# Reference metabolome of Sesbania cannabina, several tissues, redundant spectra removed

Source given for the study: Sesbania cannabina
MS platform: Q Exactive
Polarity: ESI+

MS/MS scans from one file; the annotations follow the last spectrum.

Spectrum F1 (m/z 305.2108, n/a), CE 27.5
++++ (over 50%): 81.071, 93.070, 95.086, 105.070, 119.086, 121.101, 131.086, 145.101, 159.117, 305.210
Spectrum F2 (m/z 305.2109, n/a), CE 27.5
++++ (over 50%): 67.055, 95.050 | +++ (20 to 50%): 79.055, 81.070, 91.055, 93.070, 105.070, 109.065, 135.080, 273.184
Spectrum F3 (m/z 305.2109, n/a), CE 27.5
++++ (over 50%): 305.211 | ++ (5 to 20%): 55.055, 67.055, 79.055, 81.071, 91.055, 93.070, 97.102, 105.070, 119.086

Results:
F1 (305.2108): [M+H]+ of C19H28O3. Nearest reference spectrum 14 alpha-hydroxytestosterone, C1(O)CCC2(O)C3CCC4=CC(=O)CCC4(C)C3CCC12C; the fit is partial, so an isomer is as likely.
Assigned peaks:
m/z 81.071 C6H9+
m/z 93.070 C7H9+
m/z 95.086 C7H11+
m/z 105.070 C8H9+
m/z 119.086 C9H11+
m/z 131.086 C10H11+
m/z 145.101 C11H13+
m/z 159.117 C12H15+
m/z 305.210 C19H29O3+ (precursor)
F2 (305.2109): The ion is C19H29O3+.
Assigned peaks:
m/z 67.055 C5H7+
m/z 79.055 C6H7+
m/z 81.070 C6H9+
m/z 91.055 C7H7+
m/z 93.070 C7H9+
m/z 95.050 C6H7O+
m/z 105.070 C8H9+
m/z 109.065 C7H9O+
m/z 135.080 C9H11O+
m/z 273.184 C18H25O2+ (CH4O lost)
F3 (305.2109): The ion is C19H29O3+.
Assigned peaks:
m/z 55.055 C4H7+
m/z 67.055 C5H7+
m/z 79.055 C6H7+
m/z 81.071 C6H9+
m/z 91.055 C7H7+
m/z 93.070 C7H9+
m/z 97.102 C7H13+
m/z 105.070 C8H9+
m/z 119.086 C9H11+
m/z 305.211 C19H29O3+ (precursor)
